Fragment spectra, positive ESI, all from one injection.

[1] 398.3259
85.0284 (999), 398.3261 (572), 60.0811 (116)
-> Ion formula C23H44NO4+; adduct and structure open. Likely class: Fatty Acyls. Eluted at 2.9 min.
Annotated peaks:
60.0811 = C3H10N+
85.0284 = C4H5O2+
398.3261 = precursor

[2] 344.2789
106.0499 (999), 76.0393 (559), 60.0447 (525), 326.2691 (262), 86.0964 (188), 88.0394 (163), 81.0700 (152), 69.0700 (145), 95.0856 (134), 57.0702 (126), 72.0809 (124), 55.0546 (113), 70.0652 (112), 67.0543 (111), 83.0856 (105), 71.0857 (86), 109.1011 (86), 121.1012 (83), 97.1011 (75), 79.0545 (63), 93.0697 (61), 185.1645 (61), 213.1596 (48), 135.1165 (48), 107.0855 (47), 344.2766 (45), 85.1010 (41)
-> Level 3: C19H37NO4 | [M+H]+ | Ser-C16:0 or isomer | C(CCCCC)CCCCCCCCCC(=O)NC(CO)C(=O)O Chain, branch and double-bond positions are not determined. Eluted at 3.1 min.
Annotated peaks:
55.0546 = C4H7+
57.0702 = C4H9+
60.0447 = C2H6NO+
67.0543 = C5H7+
69.0700 = C5H9+
71.0857 = C5H11+
81.0700 = C6H9+
83.0856 = C6H11+
85.1010 = C6H13+
88.0394 = C3H6NO2+
95.0856 = C7H11+
97.1011 = C7H13+
106.0499 = C3H8NO3+
109.1011 = C8H13+
344.2766 = precursor

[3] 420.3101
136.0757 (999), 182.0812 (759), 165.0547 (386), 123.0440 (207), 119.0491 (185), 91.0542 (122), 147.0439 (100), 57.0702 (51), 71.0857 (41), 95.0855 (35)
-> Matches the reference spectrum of Tyr-C16:0. Formula C25H41NO4, ion [M+H]+, structure CCCCCCCCCCCCCCCC(=O)NC(Cc1ccc(O)cc1)C(=O)O. The spectrum does not place double bonds or branches. Compound class: Organic acids and derivatives / Carboxylic acids and derivatives. Eluted at 3.1 min.
Annotated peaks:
57.0702 = C4H9+
71.0857 = C5H11+
91.0542 = C7H7+
95.0855 = C7H11+
119.0491 = C8H7O+
123.0440 = C7H7O2+
136.0757 = C8H10NO+
147.0439 = C9H7O2+
165.0547 = C9H9O3+
182.0812 = C9H12NO3+

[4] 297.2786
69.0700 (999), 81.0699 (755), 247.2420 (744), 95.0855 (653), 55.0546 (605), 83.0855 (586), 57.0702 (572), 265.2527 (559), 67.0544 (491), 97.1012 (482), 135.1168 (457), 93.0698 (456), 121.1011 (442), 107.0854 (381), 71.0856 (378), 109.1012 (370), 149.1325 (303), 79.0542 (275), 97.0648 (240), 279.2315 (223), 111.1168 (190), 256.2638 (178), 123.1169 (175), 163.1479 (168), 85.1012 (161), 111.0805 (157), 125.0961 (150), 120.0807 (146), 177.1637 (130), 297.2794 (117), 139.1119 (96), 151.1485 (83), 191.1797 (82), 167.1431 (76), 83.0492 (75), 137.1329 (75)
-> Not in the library, but it fragments like Methyl 12-hydroxyoctadecanoate (CCCCCCC(O)CCCCCCCCCCC(=O)OC) offset by -18.0106 = -H2O. That gives C19H37O2+. Likely change: water lost: an anhydro form, or an in-source dehydration ion of the same compound. Treat the relationship as a lead only. Eluted at 3.3 min.
Annotated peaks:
55.0546 = C4H7+
57.0702 = C4H9+
67.0544 = C5H7+
69.0700 = C5H9+
71.0856 = C5H11+
79.0542 = C6H7+
81.0699 = C6H9+
83.0492 = C5H7O+
83.0855 = C6H11+
85.1012 = C6H13+
93.0698 = C7H9+
95.0855 = C7H11+
97.0648 = C6H9O+
97.1012 = C7H13+
107.0854 = C8H11+
109.1012 = C8H13+
111.0805 = C7H11O+
111.1168 = C8H15+
121.1011 = C9H13+
123.1169 = C9H15+
125.0961 = C8H13O+
135.1168 = C10H15+
137.1329 = C10H17+
139.1119 = C9H15O+
149.1325 = C11H17+
151.1485 = C11H19+
163.1479 = C12H19+
167.1431 = C11H19O+
247.2420 = C18H31+ (CH6O2 lost)
265.2527 = C18H33O+ (CH4O lost)
297.2794 = precursor

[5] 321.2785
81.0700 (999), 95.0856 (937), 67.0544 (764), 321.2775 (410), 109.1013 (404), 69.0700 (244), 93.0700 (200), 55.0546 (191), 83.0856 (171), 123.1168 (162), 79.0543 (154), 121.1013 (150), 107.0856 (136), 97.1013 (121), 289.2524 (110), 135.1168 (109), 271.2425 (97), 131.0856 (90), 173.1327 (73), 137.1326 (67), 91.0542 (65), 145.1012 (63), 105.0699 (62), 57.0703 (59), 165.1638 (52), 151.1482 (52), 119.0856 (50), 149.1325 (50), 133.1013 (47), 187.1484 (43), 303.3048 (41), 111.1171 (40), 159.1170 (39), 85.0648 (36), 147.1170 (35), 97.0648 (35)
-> Ion formula C21H37O2+; adduct and structure open. Eluted at 3.5 min.
Annotated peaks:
55.0546 = C4H7+
57.0703 = C4H9+
67.0544 = C5H7+
69.0700 = C5H9+
79.0543 = C6H7+
81.0700 = C6H9+
83.0856 = C6H11+
91.0542 = C7H7+
93.0700 = C7H9+
95.0856 = C7H11+
97.1013 = C7H13+
105.0699 = C8H9+
107.0856 = C8H11+
109.1013 = C8H13+
111.1171 = C8H15+
119.0856 = C9H11+
121.1013 = C9H13+
123.1168 = C9H15+
131.0856 = C10H11+
133.1013 = C10H13+
135.1168 = C10H15+
137.1326 = C10H17+
145.1012 = C11H13+
149.1325 = C11H17+
151.1482 = C11H19+
165.1638 = C12H21+
173.1327 = C13H17+
271.2425 = C20H31+ (CH6O2 lost)
289.2524 = C20H33O+ (CH4O lost)
321.2775 = precursor

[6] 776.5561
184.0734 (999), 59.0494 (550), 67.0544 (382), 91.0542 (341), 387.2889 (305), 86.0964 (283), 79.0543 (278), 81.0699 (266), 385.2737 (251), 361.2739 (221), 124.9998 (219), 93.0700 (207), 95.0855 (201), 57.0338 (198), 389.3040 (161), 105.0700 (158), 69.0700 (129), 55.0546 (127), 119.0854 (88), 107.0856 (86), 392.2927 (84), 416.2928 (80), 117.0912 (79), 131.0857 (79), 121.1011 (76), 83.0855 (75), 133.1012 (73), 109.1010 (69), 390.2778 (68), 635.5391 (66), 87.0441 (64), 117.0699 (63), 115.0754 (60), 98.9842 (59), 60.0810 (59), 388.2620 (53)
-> Ion formula C45H79NO7P+; adduct and structure open. Likely class: Glycerophospholipids. Eluted at 4.0 min.
Annotated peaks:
55.0546 = C4H7+
57.0338 = C3H5O+
59.0494 = C3H7O+
60.0810 = C3H10N+
67.0544 = C5H7+
69.0700 = C5H9+
79.0543 = C6H7+
81.0699 = C6H9+
83.0855 = C6H11+
86.0964 = C5H12N+
87.0441 = C4H7O2+
91.0542 = C7H7+
93.0700 = C7H9+
95.0855 = C7H11+
98.9842 = H4O4P+
105.0700 = C8H9+
107.0856 = C8H11+
109.1010 = C8H13+
115.0754 = C6H11O2+
117.0699 = C9H9+
117.0912 = C6H13O2+
119.0854 = C9H11+
121.1011 = C9H13+
124.9998 = C2H6O4P+
131.0857 = C10H11+
133.1012 = C10H13+
184.0734 = C5H15NO4P+
361.2739 = C23H37O3+
385.2737 = C25H37O3+
387.2889 = C25H39O3+
389.3040 = C25H41O3+
392.2927 = C20H43NO4P+
416.2928 = C22H43NO4P+
635.5391 = C43H71O3+

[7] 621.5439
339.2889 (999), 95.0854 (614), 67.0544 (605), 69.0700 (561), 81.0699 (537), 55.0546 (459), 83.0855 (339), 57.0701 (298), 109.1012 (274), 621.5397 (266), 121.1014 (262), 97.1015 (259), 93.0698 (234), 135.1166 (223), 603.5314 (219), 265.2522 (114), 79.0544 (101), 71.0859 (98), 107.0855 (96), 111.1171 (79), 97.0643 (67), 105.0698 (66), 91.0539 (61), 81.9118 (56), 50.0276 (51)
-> Ion formula probably C39H73O5+. Eluted at 4.5 min.
Annotated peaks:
55.0546 = C4H7+
57.0701 = C4H9+
67.0544 = C5H7+
69.0700 = C5H9+
71.0859 = C5H11+
79.0544 = C6H7+
81.0699 = C6H9+
83.0855 = C6H11+
91.0539 = C7H7+
93.0698 = C7H9+
95.0854 = C7H11+
97.0643 = C6H9O+
97.1015 = C7H13+
105.0698 = C8H9+
107.0855 = C8H11+
109.1012 = C8H13+
111.1171 = C8H15+
121.1014 = C9H13+
135.1166 = C10H15+
265.2522 = C18H33O+
339.2889 = C21H39O3+
621.5397 = precursor

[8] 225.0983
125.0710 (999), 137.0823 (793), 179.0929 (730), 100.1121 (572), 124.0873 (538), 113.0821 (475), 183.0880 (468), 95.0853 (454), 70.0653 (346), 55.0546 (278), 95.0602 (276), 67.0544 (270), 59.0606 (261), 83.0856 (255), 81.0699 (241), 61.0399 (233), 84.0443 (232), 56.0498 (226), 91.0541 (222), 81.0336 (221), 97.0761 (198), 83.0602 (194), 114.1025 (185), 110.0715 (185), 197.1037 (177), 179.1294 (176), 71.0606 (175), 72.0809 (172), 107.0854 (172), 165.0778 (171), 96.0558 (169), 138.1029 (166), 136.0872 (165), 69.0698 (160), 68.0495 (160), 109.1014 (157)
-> Ion formula probably C9H13N4O3+. Eluted at 4.9 min.
Annotated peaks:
55.0546 = C4H7+
56.0498 = C3H6N+
59.0606 = C2H7N2+
67.0544 = C5H7+
68.0495 = C4H6N+
69.0698 = C5H9+
70.0653 = C4H8N+
71.0606 = C3H7N2+
72.0809 = C4H10N+
81.0336 = C5H5O+
81.0699 = C6H9+
83.0602 = C4H7N2+
83.0856 = C6H11+
84.0443 = C4H6NO+
91.0541 = C7H7+
95.0602 = C5H7N2+
95.0853 = C7H11+
96.0558 = C4H6N3+
97.0761 = C5H9N2+
110.0715 = C5H8N3+
113.0821 = C4H9N4+
124.0873 = C6H10N3+
125.0710 = C6H9N2O+
136.0872 = C7H10N3+ (C2H3NO3 lost)
137.0823 = C6H9N4+ (C3H4O3 lost)
138.1029 = C7H12N3+ (C2HNO3 lost)
165.0778 = C7H9N4O+ (C2H4O2 lost)
179.0929 = C8H11N4O+ (CH2O2 lost)
183.0880 = C7H11N4O2+ (C2H2O lost)
197.1037 = C8H13N4O2+ (CO lost)

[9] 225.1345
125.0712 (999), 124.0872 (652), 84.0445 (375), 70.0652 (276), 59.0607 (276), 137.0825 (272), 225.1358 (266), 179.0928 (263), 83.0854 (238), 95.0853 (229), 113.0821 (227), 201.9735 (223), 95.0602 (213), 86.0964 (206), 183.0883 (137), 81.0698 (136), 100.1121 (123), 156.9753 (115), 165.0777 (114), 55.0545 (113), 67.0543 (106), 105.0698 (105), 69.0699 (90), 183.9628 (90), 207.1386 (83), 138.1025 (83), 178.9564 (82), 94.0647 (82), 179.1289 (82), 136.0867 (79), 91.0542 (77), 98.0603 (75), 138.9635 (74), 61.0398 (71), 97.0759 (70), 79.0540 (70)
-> Ion formula probably C10H17N4O2+. Another ion of the same compound would help confirm this. Eluted at 5.5 min.
Annotated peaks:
55.0545 = C4H7+
59.0607 = C2H7N2+
67.0543 = C5H7+
69.0699 = C5H9+
70.0652 = C4H8N+
79.0540 = C6H7+
81.0698 = C6H9+
83.0854 = C6H11+
84.0445 = C4H6NO+
86.0964 = C5H12N+
91.0542 = C7H7+
94.0647 = C6H8N+
95.0602 = C5H7N2+
95.0853 = C7H11+
97.0759 = C5H9N2+
98.0603 = C5H8NO+
100.1121 = C6H14N+
105.0698 = C8H9+
113.0821 = C4H9N4+
124.0872 = C6H10N3+
125.0712 = C6H9N2O+
136.0867 = C7H10N3+ (C3H7NO2 lost)
137.0825 = C6H9N4+ (C4H8O2 lost)
138.1025 = C7H12N3+ (C3H5NO2 lost)
165.0777 = C7H9N4O+ (C3H8O lost)
179.0928 = C8H11N4O+ (C2H6O lost)
179.1289 = C9H15N4+ (CH2O2 lost)
183.0883 = C7H11N4O2+ (C3H6 lost)
225.1358 = precursor

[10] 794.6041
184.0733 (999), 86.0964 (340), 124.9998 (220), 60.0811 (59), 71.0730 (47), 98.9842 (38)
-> Ion C46H85NO7P+, likely [M+H]+ of C46H84NO7P; structure open. Likely class: Glycerophospholipids. Eluted at 5.7 min.
Annotated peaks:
60.0811 = C3H10N+
86.0964 = C5H12N+
124.9998 = C2H6O4P+
184.0733 = C5H15NO4P+

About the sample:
Species: Mus musculus
Instrument: Q Exactive
Method: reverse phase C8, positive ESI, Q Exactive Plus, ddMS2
Health: healthy
Treatment: uninfected control
Material: cecum tissue
Time: 89 days post infection
Study: Mice GIMap Large-Intestine Positive
MassIVE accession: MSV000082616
